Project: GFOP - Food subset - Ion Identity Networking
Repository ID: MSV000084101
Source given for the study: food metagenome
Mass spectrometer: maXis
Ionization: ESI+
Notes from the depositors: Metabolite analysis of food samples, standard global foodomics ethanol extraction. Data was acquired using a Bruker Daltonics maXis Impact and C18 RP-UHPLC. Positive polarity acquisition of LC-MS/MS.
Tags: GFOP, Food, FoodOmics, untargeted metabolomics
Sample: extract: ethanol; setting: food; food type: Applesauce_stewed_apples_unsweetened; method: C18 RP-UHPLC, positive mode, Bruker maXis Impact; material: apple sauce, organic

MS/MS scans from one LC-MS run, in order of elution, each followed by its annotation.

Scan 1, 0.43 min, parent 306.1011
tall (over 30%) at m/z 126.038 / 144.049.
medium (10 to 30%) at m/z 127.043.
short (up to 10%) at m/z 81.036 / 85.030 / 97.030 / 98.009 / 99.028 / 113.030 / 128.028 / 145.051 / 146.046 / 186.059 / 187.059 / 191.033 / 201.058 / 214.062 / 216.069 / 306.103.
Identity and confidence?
Likely formula C12H19NO6S ([M+H]+, ion C12H20NO6S+).
Possible structures for C12H19NO6S [M+H]+ (probability): Cc1ncsc1CCOC1OC(CO)C(O)C(O)C1O (in silico), p=0.21; Cc1csc(CCOC2OC(CO)C(O)C(O)C2O)n1, p=0.03; other, p=0.76
Peak assignments: 126.038 C6H8NS+; 144.049 C6H10NOS+; 186.059 C8H12NO2S+; 306.103 C12H20NO6S+ precursor

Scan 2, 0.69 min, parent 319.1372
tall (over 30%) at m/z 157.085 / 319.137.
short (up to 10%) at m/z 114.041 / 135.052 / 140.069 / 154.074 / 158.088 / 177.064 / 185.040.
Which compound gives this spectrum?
The ion is C12H24NaO8+.
Peak assignments: 157.085 C6H14NaO3+; 319.137 C12H24NaO8+ precursor

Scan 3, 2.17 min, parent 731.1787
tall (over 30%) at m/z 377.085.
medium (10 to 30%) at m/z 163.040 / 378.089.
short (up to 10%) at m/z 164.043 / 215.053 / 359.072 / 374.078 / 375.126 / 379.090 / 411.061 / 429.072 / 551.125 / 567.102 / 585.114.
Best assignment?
The ion is C32H36NaO18+. Likely class: Organooxygen compounds.
Peak assignments: 163.040 C9H7O3+; 377.085 C16H18NaO9+

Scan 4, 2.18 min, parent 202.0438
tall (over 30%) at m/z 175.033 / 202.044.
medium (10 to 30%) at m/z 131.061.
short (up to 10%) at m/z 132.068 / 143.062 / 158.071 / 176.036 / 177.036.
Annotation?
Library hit: Thiabendazole; C10H7N3S; [M+H]+; c1ccc2[nH]c(-c3cscn3)nc2c1. Class: Benzimidazoles.
Peak assignments: 131.061 C8H7N2+; 143.062 C9H7N2+; 158.071 C9H8N3+; 175.033 C9H7N2S+; 202.044 C10H8N3S+ precursor

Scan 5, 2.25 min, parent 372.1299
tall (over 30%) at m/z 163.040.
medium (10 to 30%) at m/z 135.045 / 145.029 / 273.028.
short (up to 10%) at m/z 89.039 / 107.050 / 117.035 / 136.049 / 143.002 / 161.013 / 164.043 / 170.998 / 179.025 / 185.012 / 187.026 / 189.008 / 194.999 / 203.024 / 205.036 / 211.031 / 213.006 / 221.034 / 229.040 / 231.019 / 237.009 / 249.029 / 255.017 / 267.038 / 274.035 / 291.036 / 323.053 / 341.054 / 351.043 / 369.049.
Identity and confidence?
Likely formula C16H18O9 ([M+NH4]+, ion C16H22NO9+). Likely class: Cinnamic acids and derivatives.
Possible structures for C16H18O9 [M+NH4]+ (probability): Chlorogenic Acid, O=C(C=Cc1ccc(O)c(O)c1)OC1CC(O)(C(=O)O)CC(O)C1O, p=0.10; other, p=0.90
Peak assignments: 117.035 C8H5O+; 135.045 C8H7O2+; 145.029 C9H5O2+; 163.040 C9H7O3+

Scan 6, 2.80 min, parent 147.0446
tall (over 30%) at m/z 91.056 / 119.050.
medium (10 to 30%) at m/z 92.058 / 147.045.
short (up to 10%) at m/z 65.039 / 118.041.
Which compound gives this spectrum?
The ion is C9H7O2+.
Peak assignments: 65.039 C5H5+; 91.056 C7H7+; 119.050 C8H7O+; 147.045 C9H7O2+ precursor

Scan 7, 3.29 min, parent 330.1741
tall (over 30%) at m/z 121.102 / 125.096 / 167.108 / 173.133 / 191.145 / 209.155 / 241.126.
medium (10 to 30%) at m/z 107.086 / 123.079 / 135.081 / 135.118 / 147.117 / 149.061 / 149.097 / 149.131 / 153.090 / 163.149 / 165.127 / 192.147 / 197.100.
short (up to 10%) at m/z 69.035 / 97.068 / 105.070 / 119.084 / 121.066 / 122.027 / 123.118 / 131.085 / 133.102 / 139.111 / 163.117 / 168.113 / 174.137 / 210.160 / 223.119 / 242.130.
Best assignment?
The ion is C16H28NO4S+.
Peak assignments: 69.035 C4H5O+; 105.070 C8H9+; 107.086 C8H11+; 121.066 C8H9O+; 121.102 C9H13+; 123.118 C9H15+; 125.096 C8H13O+; 133.102 C10H13+; 135.081 C9H11O+; 135.118 C10H15+; 147.117 C11H15+; 149.061 C9H9O2+; 149.097 C10H13O+; 163.117 C8H19OS+; 163.149 C12H19+; 167.108 C10H15O2+; 173.133 C13H17+; 191.145 C13H19O+; 197.100 C11H17OS+; 209.155 C13H21O2+

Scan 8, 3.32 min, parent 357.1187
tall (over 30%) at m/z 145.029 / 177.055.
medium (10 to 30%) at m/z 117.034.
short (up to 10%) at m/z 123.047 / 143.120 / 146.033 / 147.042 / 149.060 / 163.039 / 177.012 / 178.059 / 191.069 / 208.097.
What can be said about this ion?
Likely formula C16H20O9 ([M+H]+, ion C16H21O9+). Likely class: Cinnamic acids and derivatives.
Possible structures for C16H20O9 [M+H]+ (probability): Feruloyl Hexoside, COc1cc(C=CC(=O)OC2OC(CO)C(O)C(O)C2O)ccc1O, p=0.20; HY-N2723, COc1cc(C=CC(=O)OCC2OC(O)C(O)C(O)C2O)ccc1O, p=0.08; other, p=0.72
Peak assignments: 117.034 C8H5O+; 145.029 C9H5O2+; 149.060 C9H9O2+; 177.055 C10H9O3+

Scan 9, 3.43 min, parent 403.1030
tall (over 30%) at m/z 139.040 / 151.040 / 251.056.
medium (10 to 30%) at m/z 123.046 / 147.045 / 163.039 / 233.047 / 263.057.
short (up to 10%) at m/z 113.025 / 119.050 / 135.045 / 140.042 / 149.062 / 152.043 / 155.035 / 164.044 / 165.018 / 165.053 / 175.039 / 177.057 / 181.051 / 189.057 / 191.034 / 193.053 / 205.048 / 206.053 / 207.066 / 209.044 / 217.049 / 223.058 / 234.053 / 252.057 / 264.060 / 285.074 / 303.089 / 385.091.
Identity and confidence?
Likely formula C20H18O9 ([M+H]+, ion C20H19O9+).
Possible structures for C20H18O9 [M+H]+ (probability): O=C1COC(Cc2c(O)cc(O)c3c2OC(c2ccc(O)c(O)c2)C(O)C3)=C1O, p=0.15; O=C1COC(Cc2c(O)cc3c(c2O)CC(O)C(c2ccc(O)c(O)c2)O3)=C1O, p=0.10; other, p=0.75
Peak assignments: 113.025 C5H5O3+; 119.050 C8H7O+; 123.046 C7H7O2+; 139.040 C7H7O3+; 147.045 C9H7O2+; 151.040 C8H7O3+; 155.035 C7H7O4+; 163.039 C9H7O3+; 175.039 C10H7O3+; 181.051 C9H9O4+; 191.034 C10H7O4+; 233.047 C12H9O5+; 251.056 C12H11O6+; 263.057 C13H11O6+

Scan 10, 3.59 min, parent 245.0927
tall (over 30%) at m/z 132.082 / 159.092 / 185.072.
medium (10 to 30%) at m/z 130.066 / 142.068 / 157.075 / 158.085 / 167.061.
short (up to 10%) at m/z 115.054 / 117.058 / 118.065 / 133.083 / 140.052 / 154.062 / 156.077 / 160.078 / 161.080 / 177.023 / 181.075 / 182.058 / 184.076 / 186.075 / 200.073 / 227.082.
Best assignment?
Likely formula C13H12N2O3 ([M+H]+, ion C13H13N2O3+). Likely class: Indoles and derivatives.
Possible structures for C13H12N2O3 [M+H]+ (probability): O=C(O)CC(=O)NC=Cc1c[nH]c2ccccc12 (in silico), p=0.05; 4-(1H-indol-3-yl)-2-oxopyrrolidine-3-carboxylic acid, O=C(O)C1C(=O)NCC1c1c[nH]c2ccccc12, p=0.05; other, p=0.90
Peak assignments: 118.065 C8H8N+; 130.066 C9H8N+; 132.082 C9H10N+; 158.085 C10H10N2+•; 159.092 C10H11N2+; 167.061 C11H7N2+; 184.076 C12H10NO+; 185.072 C11H9N2O+; 227.082 C13H11N2O2+

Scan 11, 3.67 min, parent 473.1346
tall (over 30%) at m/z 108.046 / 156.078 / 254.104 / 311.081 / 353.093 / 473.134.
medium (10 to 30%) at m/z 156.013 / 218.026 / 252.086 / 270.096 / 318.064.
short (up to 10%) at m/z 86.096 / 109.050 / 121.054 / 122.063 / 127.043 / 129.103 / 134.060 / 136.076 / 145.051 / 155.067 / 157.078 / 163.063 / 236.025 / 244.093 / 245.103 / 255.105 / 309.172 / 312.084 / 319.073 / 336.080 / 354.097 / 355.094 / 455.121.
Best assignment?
Formula C19H17FN8O6 ([M+H]+), rings plus double bonds: 15. No structure assigned.
Peak assignments: 122.063 C4H9FNO2+; 127.043 C4H4FN4+; 155.067 C3H11N2O5+; 157.078 C7H10FN2O+; 163.063 C7H7N4O+; 270.096 C8H12N7O4+; 353.093 C15H10FN8O2+; 473.134 C19H18FN8O6+ precursor

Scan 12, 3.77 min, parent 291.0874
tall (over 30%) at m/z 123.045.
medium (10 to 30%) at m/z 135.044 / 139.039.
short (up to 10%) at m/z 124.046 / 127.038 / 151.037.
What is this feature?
Likely formula C15H14O6 ([M+H]+, ion C15H15O6+). Likely class: Linear 1,3-diarylpropanoids.
Possible structures for C15H14O6 [M+H]+ (probability): 3-Hydroxyphloretin, O=C(CCc1ccc(O)c(O)c1)c1c(O)cc(O)cc1O, p=0.46; Cc1cc(O)c(C(=O)CCc2ccc(O)c(O)c2)c(=O)o1, p=0.04; other, p=0.50
Peak assignments: 123.045 C7H7O2+; 135.044 C8H7O2+; 139.039 C7H7O3+

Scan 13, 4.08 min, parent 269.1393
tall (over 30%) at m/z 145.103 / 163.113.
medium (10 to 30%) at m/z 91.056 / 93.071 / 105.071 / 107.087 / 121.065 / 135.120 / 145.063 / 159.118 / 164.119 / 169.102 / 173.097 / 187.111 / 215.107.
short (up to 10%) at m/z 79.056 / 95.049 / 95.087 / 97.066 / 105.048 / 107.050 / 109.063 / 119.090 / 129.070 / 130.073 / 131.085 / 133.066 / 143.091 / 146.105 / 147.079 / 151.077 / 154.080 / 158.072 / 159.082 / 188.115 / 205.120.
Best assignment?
Likely formula C14H20O5 ([M+H]+, ion C14H21O5+).
Peak assignments: 93.071 C7H9+; 95.087 C7H11+; 97.066 C6H9O+; 105.071 C8H9+; 107.050 C7H7O+; 107.087 C8H11+; 121.065 C8H9O+; 129.070 C10H9+; 133.066 C9H9O+; 145.103 C11H13+; 151.077 C9H11O2+; 159.082 C11H11O+; 159.118 C12H15+; 163.113 C11H15O+; 169.102 C13H13+; 173.097 C12H13O+; 215.107 C14H15O2+

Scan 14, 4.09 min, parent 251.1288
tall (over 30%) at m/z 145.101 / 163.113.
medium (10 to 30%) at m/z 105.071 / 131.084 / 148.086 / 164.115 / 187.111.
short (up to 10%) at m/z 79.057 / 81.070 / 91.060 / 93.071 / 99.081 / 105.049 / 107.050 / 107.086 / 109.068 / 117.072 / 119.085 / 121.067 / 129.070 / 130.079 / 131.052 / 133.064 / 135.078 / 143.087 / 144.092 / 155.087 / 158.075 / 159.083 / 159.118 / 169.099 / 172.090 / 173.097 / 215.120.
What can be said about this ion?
The ion is C14H19O4+. This ion alone may not settle the call.
Peak assignments: 81.070 C6H9+; 93.071 C7H9+; 99.081 C6H11O+; 105.071 C8H9+; 107.050 C7H7O+; 107.086 C8H11+; 121.067 C8H9O+; 129.070 C10H9+; 143.087 C11H11+; 155.087 C12H11+; 159.118 C12H15+; 163.113 C11H15O+; 173.097 C12H13O+

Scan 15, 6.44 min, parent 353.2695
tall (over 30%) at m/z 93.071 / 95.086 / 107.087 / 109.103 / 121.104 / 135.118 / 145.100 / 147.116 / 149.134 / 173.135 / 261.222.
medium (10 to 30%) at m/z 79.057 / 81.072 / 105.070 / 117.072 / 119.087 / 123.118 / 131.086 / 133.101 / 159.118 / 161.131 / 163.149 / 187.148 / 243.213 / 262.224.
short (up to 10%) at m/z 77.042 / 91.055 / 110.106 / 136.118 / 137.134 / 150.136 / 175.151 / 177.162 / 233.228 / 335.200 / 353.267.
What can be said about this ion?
[M+H]+ of MG 18:3, C21H36O4.
Peak assignments: 91.055 C7H7+; 93.071 C7H9+; 95.086 C7H11+; 105.070 C8H9+; 109.103 C8H13+; 117.072 C9H9+; 119.087 C9H11+; 123.118 C9H15+; 131.086 C10H11+; 133.101 C10H13+; 135.118 C10H15+; 137.134 C10H17+; 149.134 C11H17+; 159.118 C12H15+; 163.149 C12H19+; 233.228 C17H29+; 243.213 C18H27+; 261.222 C18H29O+; 353.267 C21H37O4+ precursor

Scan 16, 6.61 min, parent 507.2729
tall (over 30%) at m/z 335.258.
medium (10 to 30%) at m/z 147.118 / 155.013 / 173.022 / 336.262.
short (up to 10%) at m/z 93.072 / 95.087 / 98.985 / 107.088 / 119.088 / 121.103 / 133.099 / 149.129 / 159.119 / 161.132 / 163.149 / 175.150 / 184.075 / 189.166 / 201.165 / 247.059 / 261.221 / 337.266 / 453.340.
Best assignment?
No confident match or formula.

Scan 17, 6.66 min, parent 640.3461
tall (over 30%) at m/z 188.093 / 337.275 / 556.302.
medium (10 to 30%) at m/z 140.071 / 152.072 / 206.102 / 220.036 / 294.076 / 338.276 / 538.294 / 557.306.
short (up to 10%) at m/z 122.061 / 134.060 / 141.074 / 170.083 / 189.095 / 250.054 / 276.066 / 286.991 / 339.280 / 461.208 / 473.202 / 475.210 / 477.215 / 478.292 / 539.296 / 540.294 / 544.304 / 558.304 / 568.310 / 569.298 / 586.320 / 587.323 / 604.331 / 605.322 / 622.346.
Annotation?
Likely formula C29H54NO12P ([M+H]+, ion C29H55NO12P+). Likely class: Glycerophospholipids.
Possible structures for C29H54NO12P [M+H]+ (probability): CCCCCC=CCC=CCCCCCCCC(=O)OCC(O)COP(=O)(O)OCCNCC1(O)OCC(O)C(O)C1O, p=0.44; CCCCCC=CCC=CCCCCCCCC(=O)OC(CO)COP(=O)(O)OCCNCC1(O)OCC(O)C(O)C1O, p=0.27; Hexosyl LPE 18:2, CCCCCC=CCC=CCCCCCCCC(=O)OC(CO)COP(=O)(O)OCCNC1OC(CO)C(O)C(O)C1O, p=0.06; other, p=0.23
Peak assignments: 122.061 C7H8NO+; 140.071 C7H10NO2+; 152.072 C8H10NO2+; 188.093 C8H14NO4+; 294.076 C10H17NO7P+; 337.275 C21H37O3+

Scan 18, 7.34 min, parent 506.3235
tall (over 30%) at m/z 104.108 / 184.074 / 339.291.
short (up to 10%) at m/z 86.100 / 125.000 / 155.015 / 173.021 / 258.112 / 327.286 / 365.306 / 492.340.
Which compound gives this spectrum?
The ion is C25H49NO7P+. Likely class: Glycerophospholipids.
Peak assignments: 104.108 C5H14NO+; 125.000 C2H6O4P+; 173.021 C3H10O6P+; 184.074 C5H15NO4P+; 258.112 C8H21NO6P+; 339.291 C21H39O3+
